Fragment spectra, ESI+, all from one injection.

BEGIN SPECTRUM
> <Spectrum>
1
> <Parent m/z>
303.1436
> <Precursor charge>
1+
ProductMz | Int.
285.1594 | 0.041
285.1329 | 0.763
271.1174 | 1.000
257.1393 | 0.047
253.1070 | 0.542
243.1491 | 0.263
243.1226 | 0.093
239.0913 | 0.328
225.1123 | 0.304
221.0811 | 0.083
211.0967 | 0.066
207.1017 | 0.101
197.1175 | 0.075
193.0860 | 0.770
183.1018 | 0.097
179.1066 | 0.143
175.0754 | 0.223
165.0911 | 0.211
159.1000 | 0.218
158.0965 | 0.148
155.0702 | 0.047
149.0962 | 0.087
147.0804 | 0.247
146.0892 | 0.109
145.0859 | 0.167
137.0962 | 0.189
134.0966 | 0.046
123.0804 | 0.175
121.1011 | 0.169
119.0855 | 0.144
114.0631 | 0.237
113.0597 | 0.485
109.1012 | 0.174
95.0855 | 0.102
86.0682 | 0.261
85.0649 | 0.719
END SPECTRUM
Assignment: C14H23O7+; most likely C14H22O7 as [M+H]+. No structure assigned. Estimated probability 0.92. Observed at 2.7 min.
Fragment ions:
- m/z 85.0649 C5H9O+
- m/z 95.0855 C7H11+
- m/z 109.1012 C8H13+ loss of C6H10O7
- m/z 113.0597 C6H9O2+ loss of C8H14O5
- m/z 119.0855 C9H11+ loss of C5H12O7
- m/z 121.1011 C9H13+ loss of C5H10O7
- m/z 123.0804 C8H11O+ loss of C6H12O6
- m/z 137.0962 C9H13O+ loss of C5H10O6
- m/z 145.0859 C7H13O3+ loss of C7H10O4
- m/z 147.0804 C10H11O+ loss of C4H12O6
- m/z 149.0962 C10H13O+ loss of C4H10O6
- m/z 155.0702 C8H11O3+ loss of C6H12O4
- m/z 165.0911 C10H13O2+ loss of C4H10O5
- m/z 175.0754 C11H11O2+ loss of C3H12O5
- m/z 179.1066 C11H15O2+ loss of C3H8O5
- m/z 183.1018 C10H15O3+ loss of C4H8O4
- m/z 193.0860 C11H13O3+ loss of C3H10O4
- m/z 197.1175 C11H17O3+ loss of C3H6O4
- m/z 207.1017 C12H15O3+ loss of C2H8O4
- m/z 211.0967 C11H15O4+ loss of C3H8O3
- m/z 221.0811 C12H13O4+ loss of C2H10O3
- m/z 225.1123 C12H17O4+ loss of C2H6O3
- m/z 239.0913 C12H15O5+ loss of C2H8O2
- m/z 243.1226 C12H19O5+ loss of C2H4O2
- m/z 253.1070 C13H17O5+ loss of CH6O2
- m/z 257.1393 C13H21O5+ loss of CH2O2
- m/z 271.1174 C13H19O6+ loss of CH4O
- m/z 285.1329 C14H21O6+ loss of H2O

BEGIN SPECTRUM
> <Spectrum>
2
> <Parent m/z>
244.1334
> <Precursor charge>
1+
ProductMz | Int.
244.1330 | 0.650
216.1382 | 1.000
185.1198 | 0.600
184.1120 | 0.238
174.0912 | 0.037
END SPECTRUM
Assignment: Composition C15H18NO2+; not identified further. Estimated probability 0.99. Observed at 2.7 min.
Fragment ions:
- m/z 184.1120 C13H14N+ loss of C2H4O2
- m/z 185.1198 C13H15N+•
- m/z 216.1382 C14H18NO+ loss of CO
- m/z 244.1330 precursor

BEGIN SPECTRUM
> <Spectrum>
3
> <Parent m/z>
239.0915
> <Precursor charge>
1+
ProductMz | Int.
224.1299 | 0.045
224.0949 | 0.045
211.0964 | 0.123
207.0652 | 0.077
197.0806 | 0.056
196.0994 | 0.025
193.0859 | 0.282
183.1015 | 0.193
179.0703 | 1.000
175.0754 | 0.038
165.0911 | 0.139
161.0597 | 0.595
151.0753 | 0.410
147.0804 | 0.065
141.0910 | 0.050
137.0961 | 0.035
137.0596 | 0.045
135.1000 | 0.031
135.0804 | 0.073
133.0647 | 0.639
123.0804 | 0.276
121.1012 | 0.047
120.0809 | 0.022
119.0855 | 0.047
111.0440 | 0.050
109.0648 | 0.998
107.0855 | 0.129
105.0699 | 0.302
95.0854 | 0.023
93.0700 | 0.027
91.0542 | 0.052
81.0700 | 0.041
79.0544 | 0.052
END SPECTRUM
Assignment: Composition C12H15O5+; not identified further. Estimated probability 1.00. Observed at 2.7 min.
Fragment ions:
- m/z 79.0544 C6H7+ loss of C6H8O5
- m/z 81.0700 C6H9+ loss of C6H6O5
- m/z 91.0542 C7H7+ loss of C5H8O5
- m/z 105.0699 C8H9+ loss of C4H6O5
- m/z 107.0855 C8H11+ loss of C4H4O5
- m/z 109.0648 C7H9O+ loss of C5H6O4
- m/z 111.0440 C6H7O2+ loss of C6H8O3
- m/z 119.0855 C9H11+ loss of C3H4O5
- m/z 121.1012 C9H13+ loss of C3H2O5
- m/z 123.0804 C8H11O+ loss of C4H4O4
- m/z 133.0647 C9H9O+ loss of C3H6O4
- m/z 135.0804 C9H11O+ loss of C3H4O4
- m/z 137.0596 C8H9O2+ loss of C4H6O3
- m/z 141.0910 C8H13O2+ loss of C4H2O3
- m/z 147.0804 C10H11O+ loss of C2H4O4
- m/z 151.0753 C9H11O2+ loss of C3H4O3
- m/z 161.0597 C10H9O2+ loss of C2H6O3
- m/z 165.0911 C10H13O2+ loss of C2H2O3
- m/z 179.0703 C10H11O3+ loss of C2H4O2
- m/z 183.1015 C10H15O3+ loss of C2O2
- m/z 193.0859 C11H13O3+ loss of CH2O2
- m/z 197.0806 C10H13O4+ loss of C2H2O
- m/z 207.0652 C11H11O4+ loss of CH4O
- m/z 211.0964 C11H15O4+ loss of CO

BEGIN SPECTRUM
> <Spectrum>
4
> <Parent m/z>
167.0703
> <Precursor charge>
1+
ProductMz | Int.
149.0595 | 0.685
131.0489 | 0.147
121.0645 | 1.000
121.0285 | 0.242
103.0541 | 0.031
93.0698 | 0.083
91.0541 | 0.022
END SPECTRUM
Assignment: C9H11O3+; most likely C9H10O3 as [M+H]+. No structure assigned. Estimated probability 0.96. Observed at 2.7 min.
Chance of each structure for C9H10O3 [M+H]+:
- 3-(3-Hydroxyphenyl)propionic acid, O=C(O)CCc1cccc(O)c1: 36%
- 3-(2-hydroxyphenyl)propanoate, O=C(O)CCc1ccccc1O: 18%
- 3-Methoxyphenylacetic acid, COc1cccc(CC(=O)O)c1: 9%
- COc1cccc(O)c1C(C)=O: 4%
- 3-phenyllactic acid, O=C(O)C(O)Cc1ccccc1: 3%
- none of these: 30%
Fragment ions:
- m/z 93.0698 C7H9+ loss of C2H2O3
- m/z 121.0285 C7H5O2+ loss of C2H6O
- m/z 121.0645 C8H9O+ loss of CH2O2
- m/z 131.0489 C9H7O+ loss of 2 H2O
- m/z 149.0595 C9H9O2+ loss of H2O

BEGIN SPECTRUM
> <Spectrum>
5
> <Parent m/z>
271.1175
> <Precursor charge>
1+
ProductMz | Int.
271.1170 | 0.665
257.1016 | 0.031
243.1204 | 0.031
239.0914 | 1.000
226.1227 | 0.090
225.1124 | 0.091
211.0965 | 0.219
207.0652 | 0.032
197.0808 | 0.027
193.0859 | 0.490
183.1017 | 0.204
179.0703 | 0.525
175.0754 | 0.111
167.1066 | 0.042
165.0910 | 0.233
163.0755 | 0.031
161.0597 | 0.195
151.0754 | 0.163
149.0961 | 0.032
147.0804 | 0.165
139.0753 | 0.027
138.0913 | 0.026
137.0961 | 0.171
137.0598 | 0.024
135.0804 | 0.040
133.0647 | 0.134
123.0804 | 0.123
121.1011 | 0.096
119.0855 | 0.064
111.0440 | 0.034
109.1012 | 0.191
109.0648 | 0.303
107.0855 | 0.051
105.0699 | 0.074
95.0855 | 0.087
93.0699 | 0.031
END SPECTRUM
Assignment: C13H19O6+; most likely C13H18O6 as [M+H]+. No structure assigned. Estimated probability 0.82. Observed at 2.7 min.
Fragment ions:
- m/z 95.0855 C7H11+ loss of C6H8O6
- m/z 105.0699 C8H9+ loss of C5H10O6
- m/z 107.0855 C8H11+ loss of C5H8O6
- m/z 109.0648 C7H9O+ loss of C6H10O5
- m/z 109.1012 C8H13+ loss of C5H6O6
- m/z 119.0855 C9H11+ loss of C4H8O6
- m/z 121.1011 C9H13+ loss of C4H6O6
- m/z 123.0804 C8H11O+ loss of C5H8O5
- m/z 133.0647 C9H9O+ loss of C4H10O5
- m/z 137.0961 C9H13O+ loss of C4H6O5
- m/z 147.0804 C10H11O+ loss of C3H8O5
- m/z 151.0754 C9H11O2+ loss of C4H8O4
- m/z 161.0597 C10H9O2+ loss of C3H10O4
- m/z 165.0910 C10H13O2+ loss of C3H6O4
- m/z 167.1066 C10H15O2+ loss of C3H4O4
- m/z 175.0754 C11H11O2+ loss of C2H8O4
- m/z 179.0703 C10H11O3+ loss of C3H8O3
- m/z 183.1017 C10H15O3+ loss of C3H4O3
- m/z 193.0859 C11H13O3+ loss of C2H6O3
- m/z 211.0965 C11H15O4+ loss of C2H4O2
- m/z 225.1124 C12H17O4+ loss of CH2O2
- m/z 239.0914 C12H15O5+ loss of CH4O
- m/z 271.1170 precursor

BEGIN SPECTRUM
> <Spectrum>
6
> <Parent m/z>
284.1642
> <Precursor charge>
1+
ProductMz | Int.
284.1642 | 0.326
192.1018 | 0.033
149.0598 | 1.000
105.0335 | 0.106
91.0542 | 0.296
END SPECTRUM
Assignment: Composition C18H22NO2+; not identified further. Estimated probability 0.99. Observed at 2.7 min.
Fragment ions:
- m/z 91.0542 C7H7+ loss of C11H15NO2
- m/z 105.0335 C7H5O+ loss of C11H17NO
- m/z 149.0598 C9H9O2+ loss of C9H13N
- m/z 284.1642 precursor

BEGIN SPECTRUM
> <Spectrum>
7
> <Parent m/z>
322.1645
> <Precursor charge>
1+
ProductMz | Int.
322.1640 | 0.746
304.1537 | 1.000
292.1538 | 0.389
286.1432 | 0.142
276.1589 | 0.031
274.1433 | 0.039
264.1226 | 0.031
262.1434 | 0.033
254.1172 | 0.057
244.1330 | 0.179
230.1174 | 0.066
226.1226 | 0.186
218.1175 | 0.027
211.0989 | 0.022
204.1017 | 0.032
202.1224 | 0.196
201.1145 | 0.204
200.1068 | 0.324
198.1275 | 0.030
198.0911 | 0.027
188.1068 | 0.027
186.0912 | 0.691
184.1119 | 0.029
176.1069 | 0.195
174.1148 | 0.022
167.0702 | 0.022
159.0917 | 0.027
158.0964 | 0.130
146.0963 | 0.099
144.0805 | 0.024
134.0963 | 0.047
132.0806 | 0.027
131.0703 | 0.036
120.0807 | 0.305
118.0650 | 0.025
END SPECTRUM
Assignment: C17H24NO5+; most likely C17H23NO5 as [M+H]+. No structure assigned. Estimated probability 0.90. Observed at 2.8 min.
Fragment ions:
- m/z 120.0807 C8H10N+
- m/z 134.0963 C9H12N+ loss of C8H12O5
- m/z 146.0963 C10H12N+ loss of C7H12O5
- m/z 158.0964 C11H12N+ loss of C6H12O5
- m/z 176.1069 C11H14NO+ loss of C6H10O4
- m/z 186.0912 C12H12NO+ loss of C5H12O4
- m/z 200.1068 C13H14NO+ loss of C4H10O4
- m/z 201.1145 C13H15NO+•
- m/z 202.1224 C13H16NO+ loss of C4H8O4
- m/z 226.1226 C15H16NO+ loss of C2H8O4
- m/z 230.1174 C14H16NO2+ loss of C3H8O3
- m/z 244.1330 C15H18NO2+ loss of C2H6O3
- m/z 254.1172 C16H16NO2+ loss of CH8O3
- m/z 286.1432 C17H20NO3+ loss of 2 H2O
- m/z 292.1538 C16H22NO4+ loss of CH2O
- m/z 304.1537 C17H22NO4+ loss of H2O
- m/z 322.1640 precursor

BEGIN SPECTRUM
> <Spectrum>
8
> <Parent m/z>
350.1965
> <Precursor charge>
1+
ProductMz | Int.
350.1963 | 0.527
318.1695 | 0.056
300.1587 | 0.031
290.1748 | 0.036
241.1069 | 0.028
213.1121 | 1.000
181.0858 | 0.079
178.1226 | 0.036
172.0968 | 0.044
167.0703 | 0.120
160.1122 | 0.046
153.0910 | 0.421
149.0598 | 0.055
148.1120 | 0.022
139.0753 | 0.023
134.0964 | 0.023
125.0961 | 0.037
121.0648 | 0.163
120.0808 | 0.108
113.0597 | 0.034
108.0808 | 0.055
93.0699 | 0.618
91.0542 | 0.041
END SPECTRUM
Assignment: Tentative composition C19H28NO5+. Estimated probability 0.81. Observed at 2.8 min.
Fragment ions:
- m/z 91.0542 C7H7+
- m/z 93.0699 C7H9+
- m/z 108.0808 C7H10N+
- m/z 120.0808 C8H10N+
- m/z 121.0648 C8H9O+
- m/z 149.0598 C9H9O2+
- m/z 153.0910 C9H13O2+ loss of C10H15NO3
- m/z 160.1122 C11H14N+ loss of C8H14O5
- m/z 167.0703 C9H11O3+ loss of C10H17NO2
- m/z 172.0968 C8H14NO3+ loss of C11H14O2
- m/z 181.0858 C10H13O3+ loss of C9H15NO2
- m/z 213.1121 C11H17O4+ loss of C8H11NO
- m/z 318.1695 C18H24NO4+ loss of CH4O
- m/z 350.1963 precursor

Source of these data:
Organism: Homo sapiens
MS platform: Q Exactive
Study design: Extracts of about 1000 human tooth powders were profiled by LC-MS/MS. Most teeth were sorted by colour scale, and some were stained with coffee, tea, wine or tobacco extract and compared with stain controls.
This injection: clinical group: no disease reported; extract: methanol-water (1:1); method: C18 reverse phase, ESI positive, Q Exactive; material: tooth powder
Project: phase2 1000 teeth
